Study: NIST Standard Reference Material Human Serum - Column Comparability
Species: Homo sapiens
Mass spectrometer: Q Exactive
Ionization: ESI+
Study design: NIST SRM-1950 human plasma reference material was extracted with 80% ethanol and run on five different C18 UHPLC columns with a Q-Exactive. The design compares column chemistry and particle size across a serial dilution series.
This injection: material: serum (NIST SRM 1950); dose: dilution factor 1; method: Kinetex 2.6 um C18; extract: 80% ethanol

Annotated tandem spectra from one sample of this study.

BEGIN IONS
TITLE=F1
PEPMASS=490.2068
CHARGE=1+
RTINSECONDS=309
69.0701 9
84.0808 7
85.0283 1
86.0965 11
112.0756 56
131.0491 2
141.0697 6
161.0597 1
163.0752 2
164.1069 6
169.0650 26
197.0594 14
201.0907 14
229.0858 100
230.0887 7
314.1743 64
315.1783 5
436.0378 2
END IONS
Ion formula probably C25H32NO9+.
Peak assignments: 69.0701 C5H9+; 84.0808 C5H10N+; 86.0965 C5H12N+; 112.0756 C6H10NO+; 141.0697 C11H9+; 164.1069 C10H14NO+; 169.0650 C12H9O+; 197.0594 C13H9O2+; 201.0907 C13H13O2+; 229.0858 C14H13O3+; 314.1743 C19H24NO3+

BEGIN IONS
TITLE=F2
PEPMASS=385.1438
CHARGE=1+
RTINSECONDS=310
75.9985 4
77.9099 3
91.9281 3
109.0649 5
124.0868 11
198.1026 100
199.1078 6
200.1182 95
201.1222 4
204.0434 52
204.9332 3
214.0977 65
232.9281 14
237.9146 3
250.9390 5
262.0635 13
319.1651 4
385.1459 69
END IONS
Ion C18H21N6O2S+, likely [M+H]+ of C18H20N6O2S; structure open.
Structure candidates for C18H20N6O2S [M+H]+, most likely first: Cc1cc(C)nc(Nc2ccc(S(=O)(=O)Nc3nc(C)cc(C)n3)cc2)n1 (in silico) (0.23); not listed (0.77)
Peak assignments: 109.0649 C7H9O+; 124.0868 C6H10N3+; 200.1182 C12H14N3+; 214.0977 C12H12N3O+; 262.0635 C12H12N3O2S+; 319.1651 C18H19N6+ loss of H2O2S; 385.1459 C18H21N6O2S+ (precursor)

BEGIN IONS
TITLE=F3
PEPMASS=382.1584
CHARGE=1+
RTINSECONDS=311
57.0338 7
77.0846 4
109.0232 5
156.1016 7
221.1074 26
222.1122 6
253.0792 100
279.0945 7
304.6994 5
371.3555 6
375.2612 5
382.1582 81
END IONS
Ion C21H24N3O2S+, likely [M+H]+ of C21H23N3O2S; structure open.
Peak assignments: 57.0338 C3H5O+; 156.1016 C8H14NO2+; 221.1074 C15H13N2+; 253.0792 C15H13N2S+; 279.0945 C17H15N2S+; 382.1582 C21H24N3O2S+ (precursor)

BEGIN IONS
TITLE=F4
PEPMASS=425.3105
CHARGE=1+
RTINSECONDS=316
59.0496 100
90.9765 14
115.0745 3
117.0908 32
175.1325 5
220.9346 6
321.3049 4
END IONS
[M+H]+ of C21H44O8: PPG (7), CC(O)COC(C)COC(C)COC(C)COC(C)COC(C)COC(C)CO. Class: Organooxygen compounds.
Structure candidates for C21H44O8 [M+H]+, most likely first: PPG (7), CC(O)COC(C)COC(C)COC(C)COC(C)COC(C)COC(C)CO (0.95); not listed (0.05)
Peak assignments: 59.0496 C3H7O+; 117.0908 C6H13O2+; 175.1325 C9H19O3+

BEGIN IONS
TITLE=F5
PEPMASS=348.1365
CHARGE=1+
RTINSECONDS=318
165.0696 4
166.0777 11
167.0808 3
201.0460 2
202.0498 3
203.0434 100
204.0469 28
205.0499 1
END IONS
No confident match or formula.

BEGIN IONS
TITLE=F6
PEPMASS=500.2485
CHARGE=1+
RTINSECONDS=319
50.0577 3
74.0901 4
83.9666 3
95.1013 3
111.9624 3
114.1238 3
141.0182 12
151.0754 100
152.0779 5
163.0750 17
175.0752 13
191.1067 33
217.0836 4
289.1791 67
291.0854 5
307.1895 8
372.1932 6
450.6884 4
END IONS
Ion C24H38NO10+, likely [M+NH4]+ of C24H34O10; structure open.
Peak assignments: 141.0182 C6H5O4+; 151.0754 C9H11O2+; 163.0750 C10H11O2+; 175.0752 C11H11O2+; 191.1067 C12H15O2+; 289.1791 C18H25O3+; 307.1895 C18H27O4+

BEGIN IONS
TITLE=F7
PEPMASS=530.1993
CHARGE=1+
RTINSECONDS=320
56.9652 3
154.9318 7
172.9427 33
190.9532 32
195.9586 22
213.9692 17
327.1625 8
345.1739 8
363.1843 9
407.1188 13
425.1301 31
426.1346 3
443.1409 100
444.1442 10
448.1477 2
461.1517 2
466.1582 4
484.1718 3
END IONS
No confident match or formula.

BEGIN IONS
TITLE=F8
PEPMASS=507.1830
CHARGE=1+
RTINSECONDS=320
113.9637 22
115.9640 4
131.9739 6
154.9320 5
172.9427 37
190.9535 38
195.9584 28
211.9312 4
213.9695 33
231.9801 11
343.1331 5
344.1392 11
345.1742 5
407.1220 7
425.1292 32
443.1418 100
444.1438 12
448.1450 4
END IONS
Unassigned.

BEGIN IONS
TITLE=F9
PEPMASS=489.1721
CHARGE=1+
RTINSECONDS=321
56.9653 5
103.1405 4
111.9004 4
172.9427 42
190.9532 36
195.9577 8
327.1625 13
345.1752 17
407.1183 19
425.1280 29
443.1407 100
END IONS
Unknown.

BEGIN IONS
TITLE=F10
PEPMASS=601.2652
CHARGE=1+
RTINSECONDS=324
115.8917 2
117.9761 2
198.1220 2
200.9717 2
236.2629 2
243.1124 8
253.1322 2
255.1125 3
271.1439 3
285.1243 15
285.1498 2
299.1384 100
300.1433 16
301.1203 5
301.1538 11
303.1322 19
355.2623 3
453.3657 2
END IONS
Composition C33H37N4O7+; not identified further.
Peak assignments: 243.1124 C14H15N2O2+; 285.1243 C16H17N2O3+; 299.1384 C17H19N2O3+; 301.1538 C17H21N2O3+

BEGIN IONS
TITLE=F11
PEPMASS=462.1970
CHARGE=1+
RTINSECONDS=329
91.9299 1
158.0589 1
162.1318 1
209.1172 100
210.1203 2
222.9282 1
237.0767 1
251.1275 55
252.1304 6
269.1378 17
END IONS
Ion C20H32NO11+, likely [M+NH4]+ of C20H28O11; structure open.
Peak assignments: 209.1172 C12H17O3+; 251.1275 C14H19O4+; 269.1378 C14H21O5+

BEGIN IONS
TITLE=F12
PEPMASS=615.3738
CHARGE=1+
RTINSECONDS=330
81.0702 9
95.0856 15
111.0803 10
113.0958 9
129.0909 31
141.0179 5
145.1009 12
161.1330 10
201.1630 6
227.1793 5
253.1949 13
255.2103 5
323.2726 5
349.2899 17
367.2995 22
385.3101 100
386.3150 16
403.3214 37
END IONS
Ion C32H55O11+, likely [M+H]+ of C32H54O11; structure open.
Peak assignments: 81.0702 C6H9+; 95.0856 C7H11+; 111.0803 C7H11O+; 113.0958 C7H13O+; 129.0909 C7H13O2+; 141.0179 C6H5O4+; 145.1009 C11H13+; 161.1330 C12H17+; 201.1630 C15H21+; 227.1793 C17H23+; 253.1949 C19H25+; 255.2103 C19H27+; 323.2726 C24H35+; 385.3101 C26H41O2+; 403.3214 C26H43O3+

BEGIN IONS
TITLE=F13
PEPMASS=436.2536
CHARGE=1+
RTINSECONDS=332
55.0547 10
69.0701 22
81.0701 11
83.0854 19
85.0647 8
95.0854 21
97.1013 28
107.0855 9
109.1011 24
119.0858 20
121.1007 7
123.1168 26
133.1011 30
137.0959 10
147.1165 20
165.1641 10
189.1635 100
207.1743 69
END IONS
Ion C20H38NO9+, likely [M+NH4]+ of C20H34O9; structure open.
Peak assignments: 55.0547 C4H7+; 69.0701 C5H9+; 81.0701 C6H9+; 83.0854 C6H11+; 85.0647 C5H9O+; 95.0854 C7H11+; 97.1013 C7H13+; 107.0855 C8H11+; 109.1011 C8H13+; 119.0858 C9H11+; 121.1007 C9H13+; 123.1168 C9H15+; 133.1011 C10H13+; 137.0959 C9H13O+; 147.1165 C11H15+; 165.1641 C12H21+; 189.1635 C14H21+; 207.1743 C14H23O+

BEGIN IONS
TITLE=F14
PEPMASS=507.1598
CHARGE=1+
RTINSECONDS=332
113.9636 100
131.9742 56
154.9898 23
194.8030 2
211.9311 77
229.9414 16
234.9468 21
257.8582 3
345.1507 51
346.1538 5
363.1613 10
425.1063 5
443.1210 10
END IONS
No annotation.

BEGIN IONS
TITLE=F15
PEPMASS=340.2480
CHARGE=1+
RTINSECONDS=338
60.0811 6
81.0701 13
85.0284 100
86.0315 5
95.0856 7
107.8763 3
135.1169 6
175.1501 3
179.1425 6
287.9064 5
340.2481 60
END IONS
Composition C19H34NO4+; not identified further. Class: Fatty Acyls.
Peak assignments: 60.0811 C3H10N+; 81.0701 C6H9+; 85.0284 C4H5O2+; 95.0856 C7H11+; 135.1169 C10H15+; 179.1425 C12H19O+; 340.2481 C19H34NO4+ (precursor)

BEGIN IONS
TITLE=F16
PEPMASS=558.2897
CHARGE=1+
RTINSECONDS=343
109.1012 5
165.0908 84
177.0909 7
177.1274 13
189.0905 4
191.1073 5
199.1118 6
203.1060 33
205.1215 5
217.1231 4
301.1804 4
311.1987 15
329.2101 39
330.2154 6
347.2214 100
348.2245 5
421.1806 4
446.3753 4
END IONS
Ion C27H44NO11+, likely [M+NH4]+ of C27H40O11; structure open.
Peak assignments: 109.1012 C8H13+; 165.0908 C10H13O2+; 177.0909 C11H13O2+; 177.1274 C12H17O+; 191.1073 C12H15O2+; 199.1118 C14H15O+; 203.1060 C13H15O2+; 205.1215 C13H17O2+; 217.1231 C14H17O2+; 301.1804 C19H25O3+; 329.2101 C21H29O3+; 347.2214 C21H31O4+

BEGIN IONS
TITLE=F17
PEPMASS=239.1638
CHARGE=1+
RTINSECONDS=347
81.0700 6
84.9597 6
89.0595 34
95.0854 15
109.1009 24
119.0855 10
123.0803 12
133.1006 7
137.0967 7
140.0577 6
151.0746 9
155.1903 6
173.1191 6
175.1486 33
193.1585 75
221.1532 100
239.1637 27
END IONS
Ion C14H23O3+, likely [M+H]+ of C14H22O3; structure open.
Structure candidates for C14H22O3 [M+H]+, most likely first: 3,4-Dimethyl-5-pentyl-2-furanpropanoic acid, CCCCCc1oc(CCC(=O)O)c(C)c1C (0.24); not listed (0.76)
Peak assignments: 81.0700 C6H9+; 95.0854 C7H11+; 109.1009 C8H13+; 119.0855 C9H11+; 123.0803 C8H11O+; 133.1006 C10H13+; 137.0967 C9H13O+; 151.0746 C9H11O2+ loss of C5H12O; 175.1486 C13H19+ loss of CH2O2 + H2O; 193.1585 C13H21O+ loss of CH2O2; 221.1532 C14H21O2+ loss of H2O; 239.1637 C14H23O3+ (precursor)

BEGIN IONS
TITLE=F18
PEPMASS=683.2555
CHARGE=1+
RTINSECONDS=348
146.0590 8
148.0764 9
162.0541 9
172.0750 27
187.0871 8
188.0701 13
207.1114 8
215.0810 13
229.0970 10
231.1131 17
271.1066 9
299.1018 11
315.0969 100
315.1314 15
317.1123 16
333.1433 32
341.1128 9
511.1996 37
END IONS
No annotation.

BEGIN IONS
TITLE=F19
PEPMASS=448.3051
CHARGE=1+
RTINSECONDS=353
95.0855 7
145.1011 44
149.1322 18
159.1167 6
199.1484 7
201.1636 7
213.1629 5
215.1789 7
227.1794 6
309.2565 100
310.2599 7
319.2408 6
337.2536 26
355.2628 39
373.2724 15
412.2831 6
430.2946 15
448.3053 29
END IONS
Composition C26H42NO5+; not identified further.
Peak assignments: 95.0855 C7H11+; 145.1011 C11H13+; 149.1322 C11H17+; 159.1167 C12H15+; 199.1484 C15H19+; 201.1636 C15H21+; 213.1629 C16H21+; 215.1789 C16H23+; 227.1794 C17H23+; 309.2565 C23H33+; 319.2408 C24H31+; 337.2536 C24H33O+; 355.2628 C24H35O2+ loss of C2H7NO3; 373.2724 C24H37O3+ loss of C2H5NO2; 412.2831 C26H38NO3+ loss of 2 H2O; 430.2946 C26H40NO4+ loss of H2O; 448.3053 C26H42NO5+ (precursor)

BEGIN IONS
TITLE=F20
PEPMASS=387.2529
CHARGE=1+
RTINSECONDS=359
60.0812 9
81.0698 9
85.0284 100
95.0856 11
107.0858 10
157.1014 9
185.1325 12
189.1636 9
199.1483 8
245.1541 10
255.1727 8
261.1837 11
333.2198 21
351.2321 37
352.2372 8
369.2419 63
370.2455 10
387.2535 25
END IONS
Composition C24H35O4+; not identified further.
Peak assignments: 81.0698 C6H9+; 85.0284 C4H5O2+; 95.0856 C7H11+; 107.0858 C8H11+; 157.1014 C12H13+; 185.1325 C14H17+; 189.1636 C14H21+; 199.1483 C15H19+; 245.1541 C16H21O2+; 333.2198 C24H29O+ loss of 3 H2O; 351.2321 C24H31O2+ loss of 2 H2O; 369.2419 C24H33O3+ loss of H2O; 387.2535 C24H35O4+ (precursor)

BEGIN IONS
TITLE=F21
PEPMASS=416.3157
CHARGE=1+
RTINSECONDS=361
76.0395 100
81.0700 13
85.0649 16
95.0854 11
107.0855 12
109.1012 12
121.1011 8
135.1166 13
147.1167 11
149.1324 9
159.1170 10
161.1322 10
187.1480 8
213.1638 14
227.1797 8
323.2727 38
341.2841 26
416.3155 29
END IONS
Composition C26H42NO3+; not identified further.
Peak assignments: 76.0395 C2H6NO2+; 81.0700 C6H9+; 85.0649 C5H9O+; 95.0854 C7H11+; 107.0855 C8H11+; 109.1012 C8H13+; 121.1011 C9H13+; 135.1166 C10H15+; 147.1167 C11H15+; 149.1324 C11H17+; 159.1170 C12H15+; 161.1322 C12H17+; 187.1480 C14H19+; 213.1638 C16H21+; 227.1797 C17H23+; 323.2727 C24H35+ loss of C2H7NO3; 341.2841 C24H37O+ loss of C2H5NO2; 416.3155 C26H42NO3+ (precursor)

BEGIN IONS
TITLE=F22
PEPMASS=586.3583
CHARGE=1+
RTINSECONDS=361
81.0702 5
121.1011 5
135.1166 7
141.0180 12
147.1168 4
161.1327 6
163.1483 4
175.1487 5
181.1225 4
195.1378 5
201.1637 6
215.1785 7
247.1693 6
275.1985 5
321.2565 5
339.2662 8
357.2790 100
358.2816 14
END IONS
Ion C30H52NO10+, likely [M+NH4]+ of C30H48O10; structure open.
Structure candidates for C30H48O10 [M+NH4]+, most likely first: CC(CCC(=O)O)C1CCC2C3C(O)CC4CC(OC5OC(C(=O)O)C(O)C(O)C5O)CCC4(C)C3CCC12C (0.14); chenodeoxycholoyl-24-O-(beta-glucuronate), CC(CCC(=O)OC1OC(C(=O)O)C(O)C(O)C1O)C1CCC2C3C(O)CC4CC(O)CCC4(C)C3CCC12C (0.11); hyodeoxycholate 6-O-(beta-glucuronate), CC(CCC(=O)O)C1CCC2C3CC(OC4OC(C(=O)O)C(O)C(O)C4O)C4CC(O)CCC4(C)C3CCC12C (0.06); deoxycholic acid 3-glucuronide, CC(CCC(=O)O)C1CCC2C3CCC4CC(OC5OC(C(=O)O)C(O)C(O)C5O)CCC4(C)C3CC(O)C12C (0.05); not listed (0.64)
Peak assignments: 81.0702 C6H9+; 121.1011 C9H13+; 135.1166 C10H15+; 141.0180 C6H5O4+; 147.1168 C11H15+; 161.1327 C12H17+; 175.1487 C13H19+; 195.1378 C12H19O2+; 201.1637 C15H21+; 215.1785 C16H23+; 247.1693 C16H23O2+; 321.2565 C24H33+; 357.2790 C24H37O2+

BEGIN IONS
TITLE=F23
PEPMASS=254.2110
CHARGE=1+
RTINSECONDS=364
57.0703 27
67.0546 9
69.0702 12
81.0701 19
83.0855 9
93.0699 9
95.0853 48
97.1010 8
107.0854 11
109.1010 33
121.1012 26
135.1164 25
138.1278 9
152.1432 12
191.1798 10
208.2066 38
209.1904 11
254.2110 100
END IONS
Composition C15H28NO2+; not identified further.
Peak assignments: 57.0703 C4H9+; 67.0546 C5H7+; 69.0702 C5H9+; 81.0701 C6H9+; 83.0855 C6H11+; 93.0699 C7H9+; 95.0853 C7H11+; 97.1010 C7H13+; 107.0854 C8H11+; 109.1010 C8H13+; 121.1012 C9H13+; 135.1164 C10H15+; 138.1278 C9H16N+; 152.1432 C10H18N+; 191.1798 C14H23+ loss of CH5NO2; 208.2066 C14H26N+ loss of CH2O2; 209.1904 C14H25O+ loss of CH3NO; 254.2110 C15H28NO2+ (precursor)

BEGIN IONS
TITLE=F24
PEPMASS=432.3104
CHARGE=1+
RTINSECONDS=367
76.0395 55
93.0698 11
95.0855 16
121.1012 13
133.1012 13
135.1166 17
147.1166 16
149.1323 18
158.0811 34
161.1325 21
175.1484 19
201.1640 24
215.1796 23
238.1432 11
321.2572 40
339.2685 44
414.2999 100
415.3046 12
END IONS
Composition C26H42NO4+; not identified further.
Peak assignments: 76.0395 C2H6NO2+; 93.0698 C7H9+; 95.0855 C7H11+; 121.1012 C9H13+; 133.1012 C10H13+; 135.1166 C10H15+; 147.1166 C11H15+; 149.1323 C11H17+; 158.0811 C7H12NO3+; 161.1325 C12H17+; 175.1484 C13H19+; 201.1640 C15H21+; 215.1796 C16H23+; 238.1432 C13H20NO3+; 321.2572 C24H33+; 339.2685 C24H35O+ loss of C2H7NO3; 414.2999 C26H40NO3+ loss of H2O

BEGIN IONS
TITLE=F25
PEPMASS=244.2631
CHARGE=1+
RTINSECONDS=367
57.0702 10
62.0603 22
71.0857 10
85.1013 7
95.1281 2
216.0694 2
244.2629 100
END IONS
Composition C15H34NO+; not identified further.
Peak assignments: 57.0702 C4H9+; 62.0603 C2H8NO+; 71.0857 C5H11+; 85.1013 C6H13+; 244.2629 C15H34NO+ (precursor)

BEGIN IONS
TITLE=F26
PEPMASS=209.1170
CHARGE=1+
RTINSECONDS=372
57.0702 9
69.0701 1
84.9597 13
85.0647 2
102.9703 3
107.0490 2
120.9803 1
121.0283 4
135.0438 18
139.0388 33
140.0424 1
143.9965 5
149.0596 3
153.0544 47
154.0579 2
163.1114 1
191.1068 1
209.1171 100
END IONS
Composition C12H17O3+; not identified further.
Peak assignments: 57.0702 C4H9+; 121.0283 C7H5O2+ loss of C5H12O; 135.0438 C8H7O2+ loss of C4H10O; 139.0388 C7H7O3+ loss of C5H10; 149.0596 C9H9O2+ loss of C3H8O; 153.0544 C8H9O3+ loss of C4H8; 209.1171 C12H17O3+ (precursor)

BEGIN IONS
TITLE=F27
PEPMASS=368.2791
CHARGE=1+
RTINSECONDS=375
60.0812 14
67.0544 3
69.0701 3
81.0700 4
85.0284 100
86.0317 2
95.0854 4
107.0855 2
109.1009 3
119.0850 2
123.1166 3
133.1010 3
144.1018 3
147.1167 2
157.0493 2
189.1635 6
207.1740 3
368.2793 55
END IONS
Composition C21H38NO4+; not identified further.
Peak assignments: 60.0812 C3H10N+; 81.0700 C6H9+; 85.0284 C4H5O2+; 189.1635 C14H21+; 368.2793 C21H38NO4+ (precursor)

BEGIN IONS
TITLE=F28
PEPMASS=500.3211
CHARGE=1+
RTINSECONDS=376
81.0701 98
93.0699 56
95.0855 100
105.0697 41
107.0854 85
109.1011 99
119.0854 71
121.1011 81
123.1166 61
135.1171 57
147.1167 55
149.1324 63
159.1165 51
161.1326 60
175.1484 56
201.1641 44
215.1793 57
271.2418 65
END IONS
Ion C26H46NO8+, likely [M+NH4]+ of C26H42O8; structure open.
Peak assignments: 81.0701 C6H9+; 93.0699 C7H9+; 95.0855 C7H11+; 105.0697 C8H9+; 107.0854 C8H11+; 109.1011 C8H13+; 119.0854 C9H11+; 121.1011 C9H13+; 123.1166 C9H15+; 135.1171 C10H15+; 147.1167 C11H15+; 149.1324 C11H17+; 159.1165 C12H15+; 161.1326 C12H17+; 175.1484 C13H19+; 201.1641 C15H21+; 215.1793 C16H23+; 271.2418 C20H31+

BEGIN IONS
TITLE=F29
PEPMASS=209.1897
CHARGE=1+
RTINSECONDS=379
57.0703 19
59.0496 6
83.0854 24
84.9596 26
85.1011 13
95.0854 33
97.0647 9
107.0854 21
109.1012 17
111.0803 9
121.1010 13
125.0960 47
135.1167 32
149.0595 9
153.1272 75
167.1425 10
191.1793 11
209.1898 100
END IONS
Composition C14H25O+; not identified further.
Structure candidates for C14H26O2 [M+H-H2O]+, most likely first: 2,4,7,9-Tetramethyl-5-decyne-4,7-diol, CC(C)CC(C)(O)C#CC(C)(O)CC(C)C (0.30); not listed (0.70)
Peak assignments: 57.0703 C4H9+; 59.0496 C3H7O+; 83.0854 C6H11+; 85.1011 C6H13+; 95.0854 C7H11+; 97.0647 C6H9O+; 107.0854 C8H11+; 109.1012 C8H13+; 111.0803 C7H11O+ loss of C7H14; 121.1010 C9H13+ loss of C5H12O; 125.0960 C8H13O+ loss of C6H12; 135.1167 C10H15+ loss of C4H10O; 153.1272 C10H17O+ loss of C4H8; 167.1425 C11H19O+ loss of C3H6; 191.1793 C14H23+ loss of H2O; 209.1898 C14H25O+ (precursor)
